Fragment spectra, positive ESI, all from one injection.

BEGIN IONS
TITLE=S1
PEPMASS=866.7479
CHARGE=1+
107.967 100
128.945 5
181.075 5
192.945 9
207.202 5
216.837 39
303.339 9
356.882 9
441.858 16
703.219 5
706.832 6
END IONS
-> Not annotated. Retention time: 1.0 min.

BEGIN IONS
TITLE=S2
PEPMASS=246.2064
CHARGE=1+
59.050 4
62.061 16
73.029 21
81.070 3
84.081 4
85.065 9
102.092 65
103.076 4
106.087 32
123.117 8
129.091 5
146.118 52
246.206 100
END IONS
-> Composition C13H28NO3+; not identified further. (p = 1.00). Retention time: 1.2 min.
Peak formulas, by exact mass: 59.050 C3H7O+ | 62.061 C2H8NO+ | 73.029 C3H5O2+ | 81.070 C6H9+ | 84.081 C5H10N+ | 85.065 C5H9O+ | 102.092 C5H12NO+ | 103.076 C5H11O2+ | 106.087 C4H12NO2+ | 123.117 C9H15+ | 129.091 C7H13O2+ | 146.118 C7H16NO2+ | 246.206 C13H28NO3+ (precursor)

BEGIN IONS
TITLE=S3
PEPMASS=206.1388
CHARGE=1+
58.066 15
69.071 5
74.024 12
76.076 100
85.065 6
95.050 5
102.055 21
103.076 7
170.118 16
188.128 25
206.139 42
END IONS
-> [M+H]+, C9H19NO4, C(O)(C(=O)NCCCO)C(C)(C)CO, Dexpanthenol [level 2]. Class: Lipids and lipid-like molecules > Fatty Acyls. Retention time: 1.6 min.
Peak formulas, by exact mass: 58.066 C3H8N+ | 69.071 C5H9+ | 74.024 C2H4NO2+ | 76.076 C3H10NO+ | 85.065 C5H9O+ | 95.050 C6H7O+ | 102.055 C4H8NO2+ from *C(=O)NCCCO | 103.076 C5H11O2+ from *C(O)C(C)(C)CO | 170.118 C9H16NO2+ loss of 2 H2O | 188.128 C9H18NO3+ loss of H2O | 206.139 C9H20NO4+ (precursor)

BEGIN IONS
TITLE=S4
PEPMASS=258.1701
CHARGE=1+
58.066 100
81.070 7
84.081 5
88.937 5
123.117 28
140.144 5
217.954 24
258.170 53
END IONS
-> Ion C13H24NO4+, likely [M+H]+ of C13H23NO4; structure open. (p = 0.98). Retention time: 1.7 min.
Peak formulas, by exact mass: 58.066 C3H8N+ | 81.070 C6H9+ | 84.081 C5H10N+ | 123.117 C9H15+ | 140.144 C9H18N+ | 258.170 C13H24NO4+ (precursor)
Candidates for C13H23NO4 [M+H]+, with the chance of each: 4-oxo-4-(2,2,6,6-tetramethylpiperidin-4-yl)oxybutanoic acid, CC1(C)CC(OC(=O)CCC(=O)O)CC(C)(C)N1: 0.39 | COC(=O)CC(=O)OC1CC(C)(C)NC(C)(C)C1: 0.07 | other: 0.54

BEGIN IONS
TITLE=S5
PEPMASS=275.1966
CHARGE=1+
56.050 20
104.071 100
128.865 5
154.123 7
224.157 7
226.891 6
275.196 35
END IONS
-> Composition C13H27N2O4+; not identified further. Likely class: Carboxylic acids and derivatives. (p = 0.95). Retention time: 1.9 min.
Peak formulas, by exact mass: 56.050 C3H6N+ | 104.071 C4H10NO2+ | 154.123 C9H16NO+ | 275.196 C13H27N2O4+ (precursor)
Candidates for C13H26N2O4 [M+H]+, with the chance of each: NCC1(CC(=O)NC(CO)(CO)CO)CCCCC1: 0.14 | other: 0.86

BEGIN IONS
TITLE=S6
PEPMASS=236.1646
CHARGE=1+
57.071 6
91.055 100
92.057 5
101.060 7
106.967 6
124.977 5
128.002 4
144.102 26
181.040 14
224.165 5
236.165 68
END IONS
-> Composition C14H22NO2+; not identified further. (p = 0.99). Retention time: 2.1 min.
Peak formulas, by exact mass: 57.071 C4H9+ | 91.055 C7H7+ | 101.060 C5H9O2+ | 144.102 C7H14NO2+ loss of C7H8 | 236.165 C14H22NO2+ (precursor)
Candidates for C14H22NO2 [M]+, with the chance of each: C[N+](C)(CCCCC(=O)O)Cc1ccccc1 (in silico): 0.17 | other: 0.83

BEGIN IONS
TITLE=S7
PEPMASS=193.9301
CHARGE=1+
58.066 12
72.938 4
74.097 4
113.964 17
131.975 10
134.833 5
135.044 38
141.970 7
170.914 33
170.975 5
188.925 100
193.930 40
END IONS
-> Not annotated. Retention time: 2.4 min.

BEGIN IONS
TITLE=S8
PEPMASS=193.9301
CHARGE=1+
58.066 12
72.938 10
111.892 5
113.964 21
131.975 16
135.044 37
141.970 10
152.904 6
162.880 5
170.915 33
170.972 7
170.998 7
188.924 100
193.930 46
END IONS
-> Unknown. Retention time: 2.7 min.

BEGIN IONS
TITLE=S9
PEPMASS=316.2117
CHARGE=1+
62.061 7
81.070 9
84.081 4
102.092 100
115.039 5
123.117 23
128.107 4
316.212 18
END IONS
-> Ion C16H30NO5+, likely [M+H]+ of C16H29NO5; structure open. Likely class: Fatty Acyls. (p = 0.91). Retention time: 2.8 min.
Peak formulas, by exact mass: 62.061 C2H8NO+ | 81.070 C6H9+ | 84.081 C5H10N+ | 102.092 C5H12NO+ | 115.039 C5H7O3+ | 123.117 C9H15+ | 128.107 C7H14NO+ | 316.212 C16H30NO5+ (precursor)
Candidates for C16H29NO5 [M+H]+, with the chance of each: COC(=O)CCC(=O)OCCN1C(C)(C)CC(O)CC1(C)C: 0.11 | CC1(C)CC(OC(=O)CCCC(=O)O)CC(C)(C)N1CCO (in silico): 0.03 | COC(=O)CCC(=O)OC1CC(C)(C)N(CCO)C(C)(C)C1 (in silico): 0.03 | other: 0.83

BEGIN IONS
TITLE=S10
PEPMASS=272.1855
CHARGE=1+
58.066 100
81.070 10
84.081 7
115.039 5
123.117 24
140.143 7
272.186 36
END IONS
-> Ion C14H26NO4+, likely [M+H]+ of C14H25NO4; structure open. Likely class: Fatty Acyls. (p = 0.98). Retention time: 3.1 min.
Peak formulas, by exact mass: 58.066 C3H8N+ | 81.070 C6H9+ | 84.081 C5H10N+ | 115.039 C5H7O3+ | 123.117 C9H15+ | 140.143 C9H18N+ | 272.186 C14H26NO4+ (precursor)
Candidates for C14H25NO4 [M+H]+, with the chance of each: COC(=O)CCC(=O)OC1CC(C)(C)NC(C)(C)C1: 0.25 | CC1(C)CC(OC(=O)CCCC(=O)O)CC(C)(C)N1: 0.23 | CC(CC(=O)OC1CC(C)(C)NC(C)(C)C1)C(=O)O: 0.04 | other: 0.48

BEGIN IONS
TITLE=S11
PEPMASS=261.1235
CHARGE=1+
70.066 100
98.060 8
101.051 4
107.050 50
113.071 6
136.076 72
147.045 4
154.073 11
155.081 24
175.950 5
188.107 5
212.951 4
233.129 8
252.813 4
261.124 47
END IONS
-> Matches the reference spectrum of cyclo(tyrosyl-prolyl). Formula C14H16N2O3, ion [M+H]+, structure O=C1C(Cc2ccc(O)cc2)N=C(O)C2CCCN12. Compound class: Organic acids and derivatives / Carboxylic acids and derivatives. Retention time: 3.3 min.
Peak formulas, by exact mass: 70.066 C4H8N+ pyrrolinium (proline/pyrrolidine immonium) | 98.060 C5H8NO+ | 107.050 C7H7O+ hydroxybenzyl | 113.071 C5H9N2O+ | 136.076 C8H10NO+ tyrosine immonium | 147.045 C9H7O2+ | 154.073 C7H10N2O2+• | 155.081 C7H11N2O2+ from *C1N=C(O)C2CCCN2C1=O | 188.107 C12H14NO+ loss of C2H3NO2 | 233.129 C13H17N2O2+ loss of CO | 261.124 C14H17N2O3+ (precursor)

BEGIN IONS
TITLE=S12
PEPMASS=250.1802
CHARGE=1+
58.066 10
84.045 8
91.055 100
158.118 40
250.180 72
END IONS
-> Ion C15H24NO2+, likely [M]+ of C15H24NO2; structure open. Likely class: Benzene and substituted derivatives. (p = 0.90). Retention time: 3.3 min.
Peak formulas, by exact mass: 58.066 C3H8N+ | 84.045 C4H6NO+ | 91.055 C7H7+ | 158.118 C8H16NO2+ loss of C7H8 | 250.180 C15H24NO2+ (precursor)
Candidates for C15H24NO2 [M]+, with the chance of each: C[N+](C)(CCCCCC(=O)O)Cc1ccccc1 (in silico): 0.23 | other: 0.77

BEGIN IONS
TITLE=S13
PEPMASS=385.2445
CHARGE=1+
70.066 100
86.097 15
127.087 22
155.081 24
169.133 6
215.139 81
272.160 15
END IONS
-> Ion C18H33N4O5+, likely [M+H]+ of C18H32N4O5; structure open. Likely class: Polypeptides. (p = 0.98). Retention time: 3.5 min.
Peak formulas, by exact mass: 70.066 C4H8N+ | 86.097 C5H12N+ | 127.087 C6H11N2O+ | 155.081 C7H11N2O2+ | 169.133 C9H17N2O+ | 215.139 C10H19N2O3+ | 272.160 C12H22N3O4+
Candidates for C18H32N4O5 [M+H]+, with the chance of each: CC(C)CC(N)C(=O)NCC(=O)N1CCCC1C(=O)NC(C(=O)O)C(C)C (in silico): 0.11 | CCC(C)C(N)C(=O)NCC(=O)N1CCCC1C(=O)NC(C(=O)O)C(C)C (in silico): 0.09 | other: 0.80

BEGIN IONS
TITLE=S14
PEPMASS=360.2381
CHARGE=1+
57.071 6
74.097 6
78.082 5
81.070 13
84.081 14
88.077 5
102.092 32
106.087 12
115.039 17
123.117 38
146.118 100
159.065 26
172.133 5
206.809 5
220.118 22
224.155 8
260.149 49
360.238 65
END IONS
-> Ion C18H34NO6+, likely [M+H]+ of C18H33NO6; structure open. Likely class: Fatty Acyls. (p = 0.98). Retention time: 3.5 min.
Peak formulas, by exact mass: 57.071 C4H9+ | 74.097 C4H12N+ | 81.070 C6H9+ | 84.081 C5H10N+ | 88.077 C4H10NO+ | 102.092 C5H12NO+ | 106.087 C4H12NO2+ | 115.039 C5H7O3+ | 123.117 C9H15+ | 146.118 C7H16NO2+ | 159.065 C7H11O4+ | 172.133 C9H18NO2+ | 260.149 C12H22NO5+ | 360.238 C18H34NO6+ (precursor)
Candidates for C18H33NO6 [M+H]+, with the chance of each: COC(=O)CCC(=O)OCCOCCN1C(C)(C)CC(O)CC1(C)C (in silico): 0.13 | COC(=O)CCC(=O)OC1CC(C)(C)N(OCC(C)(C)O)C(C)(C)C1: 0.07 | other: 0.80

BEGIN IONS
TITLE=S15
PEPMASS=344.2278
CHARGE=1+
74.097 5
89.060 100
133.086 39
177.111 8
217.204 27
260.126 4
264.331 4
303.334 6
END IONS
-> Composition C14H34NO8+; not identified further. Likely class: Organooxygen compounds. (p = 1.00). Retention time: 3.6 min.
Peak formulas, by exact mass: 89.060 C4H9O2+ | 133.086 C6H13O3+

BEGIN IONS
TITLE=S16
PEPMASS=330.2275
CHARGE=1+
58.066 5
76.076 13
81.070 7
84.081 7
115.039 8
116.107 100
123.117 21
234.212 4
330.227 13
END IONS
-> Ion C17H32NO5+, likely [M+H]+ of C17H31NO5; structure open. Likely class: Fatty Acyls. (p = 0.96). Retention time: 3.8 min.
Peak formulas, by exact mass: 58.066 C3H8N+ | 76.076 C3H10NO+ | 81.070 C6H9+ | 84.081 C5H10N+ | 115.039 C5H7O3+ | 116.107 C6H14NO+ | 123.117 C9H15+ | 330.227 C17H32NO5+ (precursor)
Candidates for C17H31NO5 [M+H]+, with the chance of each: COCCN1C(C)(C)CC(OC(=O)CCCC(=O)O)CC1(C)C (in silico): 0.09 | COCCN1C(C)(C)CC(OC(=O)CCC(=O)OC)CC1(C)C (in silico): 0.06 | other: 0.85

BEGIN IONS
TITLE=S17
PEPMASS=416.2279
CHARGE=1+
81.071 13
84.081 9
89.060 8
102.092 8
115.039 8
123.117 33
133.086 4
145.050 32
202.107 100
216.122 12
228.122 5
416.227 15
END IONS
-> Ion C20H34NO8+, likely [M+H]+ of C20H33NO8; structure open. (p = 0.93). Retention time: 4.1 min.
Peak formulas, by exact mass: 81.071 C6H9+ | 84.081 C5H10N+ | 89.060 C4H9O2+ | 102.092 C5H12NO+ | 115.039 C5H7O3+ | 123.117 C9H15+ | 133.086 C6H13O3+ | 145.050 C6H9O4+ | 202.107 C9H16NO4+ | 416.227 C20H34NO8+ (precursor)

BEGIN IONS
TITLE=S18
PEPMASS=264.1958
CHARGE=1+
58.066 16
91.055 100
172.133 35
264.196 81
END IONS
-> Ion C16H26NO2+, likely [M]+ of C16H26NO2; structure open. Likely class: Benzene and substituted derivatives. (p = 0.91). Retention time: 4.3 min.
Peak formulas, by exact mass: 58.066 C3H8N+ | 91.055 C7H7+ | 172.133 C9H18NO2+ loss of C7H8 | 264.196 C16H26NO2+ (precursor)
Candidates for C16H26NO2 [M]+, with the chance of each: C[N+](C)(CCCCCCC(=O)O)Cc1ccccc1 (in silico): 0.18 | other: 0.82

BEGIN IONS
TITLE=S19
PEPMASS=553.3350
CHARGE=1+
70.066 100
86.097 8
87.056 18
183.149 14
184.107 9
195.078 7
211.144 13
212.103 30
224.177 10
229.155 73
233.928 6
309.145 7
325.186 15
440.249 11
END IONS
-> Ion C26H45N6O7+, likely [M+H]+ of C26H44N6O7; structure open. (p = 0.98). Retention time: 4.4 min.
Peak formulas, by exact mass: 70.066 C4H8N+ | 86.097 C5H12N+ | 87.056 C3H7N2O+ | 183.149 C10H19N2O+ | 195.078 C9H11N2O3+ | 211.144 C9H17N5O+• | 212.103 C9H14N3O3+ | 224.177 C12H22N3O+ | 229.155 C11H21N2O3+ | 309.145 C15H21N2O5+

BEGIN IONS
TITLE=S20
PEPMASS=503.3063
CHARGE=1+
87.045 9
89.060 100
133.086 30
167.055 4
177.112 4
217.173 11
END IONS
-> Tentative: undecaethylene glycol (C22H46O12, [M+H]+), OCCOCCOCCOCCOCCOCCOCCOCCOCCOCCOCCO, or a close isomer. Class: Organooxygen compounds. Retention time: 4.9 min.
Peak formulas, by exact mass: 87.045 C4H7O2+ | 89.060 C4H9O2+ | 133.086 C6H13O3+ | 177.112 C8H17O4+

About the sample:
Instrument: Q Exactive HF
Preparation in this study: Supernatant SPE or methanol-water (4:1) cell pellet extraction; Kinetex C18 micro-flow column, positive ESI, data-dependent MS/MS on Q Exactive HF.
Sample metadata: method: C18 reverse phase, positive ESI, Q Exactive HF; run type: medium control
Project: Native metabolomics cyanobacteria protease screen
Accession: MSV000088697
